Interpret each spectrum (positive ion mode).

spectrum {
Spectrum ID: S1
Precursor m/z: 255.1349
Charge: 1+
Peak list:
(132.0688, 664) <C8H8N2+•>
(133.0774, 758)
(145.0757, 887) <C9H9N2+>
(146.0840, 768) <C9H10N2+•>
(147.0903, 999) <C9H11N2+>
(159.0908, 849) <C10H11N2+ (C2H8O4 lost)>
(163.0880, 458)
(165.1041, 679)
(173.1063, 421) <C11H13N2+ (CH6O4 lost)>
(177.1016, 920) <C10H13N2O+ (C2H6O3 lost)>
(179.1558, 400)
(187.0871, 510) <C11H11N2O+ (CH8O3 lost)>
(189.1050, 581)
(219.1140, 527) <C12H15N2O2+ (2 H2O lost)>
}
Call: Likely formula C12H18N2O4 ([M+H]+, ion C12H19N2O4+). RT 3.6 min.

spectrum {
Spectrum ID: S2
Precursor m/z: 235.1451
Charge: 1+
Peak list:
(91.0545, 102) <C7H7+>
(119.0491, 479) <C8H7O+>
(120.0543, 31)
(147.0443, 999) <C9H7O2+ (C4H12N2 lost)>
(147.0930, 36)
(148.0472, 118)
(149.0744, 27)
(153.1368, 21)
(163.1214, 38)
(174.1093, 21)
(175.0908, 25)
(179.1188, 22)
(201.1041, 21)
(235.1431, 32) <C13H19N2O2+ precursor>
}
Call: Tentative: Coumaroyl putrescin (C13H18N2O2, [M+H]+), C(CCCN)NC(=O)C=Cc1ccc(O)cc1, or a close isomer. RT 3.6 min.

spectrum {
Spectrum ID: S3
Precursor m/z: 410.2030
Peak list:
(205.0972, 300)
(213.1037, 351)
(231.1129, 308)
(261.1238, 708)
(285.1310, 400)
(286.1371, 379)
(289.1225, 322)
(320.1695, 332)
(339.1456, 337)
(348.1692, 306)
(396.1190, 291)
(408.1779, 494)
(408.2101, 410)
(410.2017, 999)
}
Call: No annotation. RT 3.7 min.

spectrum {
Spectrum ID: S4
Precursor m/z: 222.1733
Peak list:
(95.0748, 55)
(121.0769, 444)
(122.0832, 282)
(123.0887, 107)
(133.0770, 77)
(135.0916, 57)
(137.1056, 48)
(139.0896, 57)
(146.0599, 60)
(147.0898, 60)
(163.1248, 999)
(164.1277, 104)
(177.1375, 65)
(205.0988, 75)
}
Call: Not annotated. RT 3.9 min.

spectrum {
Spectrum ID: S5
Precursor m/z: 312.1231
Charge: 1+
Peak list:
(89.0380, 74) <C7H5+>
(117.0340, 312) <C8H5O+>
(118.0369, 76)
(124.0652, 73)
(144.0482, 89)
(145.0289, 999) <C9H5O2+>
(146.0311, 111)
(149.0598, 238) <C9H9O2+>
(177.0552, 805) <C10H9O3+>
(178.0571, 123)
(191.0792, 77)
(248.8097, 79)
(250.1035, 108)
(265.1187, 85)
}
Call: Composition C18H18NO4+; not identified further. RT 5.1 min.

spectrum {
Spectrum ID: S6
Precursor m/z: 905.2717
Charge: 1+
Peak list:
(121.0282, 201) <C7H5O2+>
(147.0442, 999) <C9H7O2+>
(148.0457, 91)
(271.0610, 564) <C15H11O5+>
(272.0653, 161)
(275.0919, 256) <C15H15O5+>
(287.0567, 94) <C15H11O6+>
(289.0716, 789) <C15H13O6+>
(290.0758, 146)
(293.1026, 649) <C15H17O6+>
(313.0713, 88) <C17H13O6+>
(433.1130, 117) <C21H21O10+>
(901.4977, 89)
(902.5070, 82)
}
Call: Likely formula C42H48O22 ([M+H]+, ion C42H49O22+). RT 5.1 min.
Structure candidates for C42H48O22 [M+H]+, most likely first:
- CC1OC(OCC2OC(OC3=C(c4ccc(O)c(O)c4)OC4=CC(O)C=C(OC5OC(CO)C(O)C(O)C5O)C4=C3)C(O)C(O)C2O)C(O)C(O)C1OC(=O)C=Cc1ccc(O)cc1 (in silico): 13%
- none of these: 87%

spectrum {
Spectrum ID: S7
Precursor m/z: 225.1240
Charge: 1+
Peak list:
(80.0498, 122) <C5H6N+>
(82.0669, 87)
(94.0286, 78) <C5H4NO+>
(94.0645, 104) <C6H8N+>
(108.0422, 122)
(108.0802, 127) <C7H10N+>
(119.0855, 65) <C9H11+>
(121.0867, 195) <C5H13O3+>
(122.0616, 69)
(122.0933, 69)
(136.1120, 999) <C9H14N+ (C2H3NO3 lost)>
(137.1151, 149)
(182.1180, 172) <C10H16NO2+ (HNCO lost)>
(208.0952, 132) <C11H14NO3+ (NH3 lost)>
}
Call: Likely formula C11H16N2O3 ([M+H]+, ion C11H17N2O3+). RT 5.1 min.

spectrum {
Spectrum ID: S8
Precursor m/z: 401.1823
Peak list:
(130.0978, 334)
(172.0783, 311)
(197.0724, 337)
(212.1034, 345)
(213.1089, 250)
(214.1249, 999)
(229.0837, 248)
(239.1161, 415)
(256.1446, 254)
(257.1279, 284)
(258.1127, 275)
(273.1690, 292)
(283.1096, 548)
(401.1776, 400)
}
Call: No confident match or formula. RT 5.2 min.

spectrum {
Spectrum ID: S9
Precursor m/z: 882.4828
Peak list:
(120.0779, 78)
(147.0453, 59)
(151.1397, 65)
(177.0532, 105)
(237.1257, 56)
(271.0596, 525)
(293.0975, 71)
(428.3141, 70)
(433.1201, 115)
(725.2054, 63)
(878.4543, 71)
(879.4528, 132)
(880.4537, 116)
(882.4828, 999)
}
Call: No annotation. RT 5.4 min.

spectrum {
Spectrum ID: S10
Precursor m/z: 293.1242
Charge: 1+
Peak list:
(81.0365, 191)
(83.0484, 328) <C5H7O+>
(85.0282, 646) <C4H5O2+>
(95.0481, 174) <C6H7O+>
(97.0641, 181) <C6H9O+>
(109.0278, 191) <C6H5O2+>
(111.0439, 999) <C6H7O2+>
(125.0592, 172) <C7H9O2+>
(127.0392, 231) <C6H7O3+>
(129.0546, 697) <C6H9O3+>
(147.0657, 243) <C6H11O4+>
(153.0558, 502)
(171.0643, 278) <C8H11O4+>
(239.0928, 215) <C12H15O5+ (3 H2O lost)>
}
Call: Composition C12H21O8+; not identified further. RT 5.8 min.

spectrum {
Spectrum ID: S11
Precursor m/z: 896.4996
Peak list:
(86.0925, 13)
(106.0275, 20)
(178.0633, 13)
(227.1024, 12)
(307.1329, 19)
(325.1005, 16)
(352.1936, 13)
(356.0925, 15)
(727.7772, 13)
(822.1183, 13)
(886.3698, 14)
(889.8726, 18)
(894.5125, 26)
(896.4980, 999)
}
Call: Unassigned. RT 6.1 min.

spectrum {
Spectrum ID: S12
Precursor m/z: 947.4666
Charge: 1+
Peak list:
(85.0319, 132)
(97.0083, 142)
(127.0396, 142) <C6H7O3+>
(139.1809, 148)
(145.0492, 916) <C6H9O4+>
(145.0784, 140)
(163.0601, 999) <C6H11O5+>
(180.1176, 138)
(183.1403, 146)
(245.2262, 301) <C18H29+>
(263.2377, 263) <C18H31O+>
(281.2457, 339) <C18H33O2+>
(289.0876, 182) <C19H13O3+>
(325.1120, 355) <C12H21O10+>
}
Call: Likely formula C42H74O23 ([M+H]+, ion C42H75O23+). RT 6.4 min.
Structure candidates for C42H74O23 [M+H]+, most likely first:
- CC(CCCCCCC=CCCCCCCCC(=O)OC1OC(CO)C(O)C(O)C1OC1OC(CO)C(O)C(O)C1O)OC1OC(CO)C(O)C(O)C1OC1OC(CO)C(O)C(O)C1O: 19%
- none of these: 81%

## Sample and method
Source: Solanum tuberosum
Instrument: maXis Impact
Flesh color: Red
Strain: All Red
Material: potato tuber
Treatment: Chips
Method: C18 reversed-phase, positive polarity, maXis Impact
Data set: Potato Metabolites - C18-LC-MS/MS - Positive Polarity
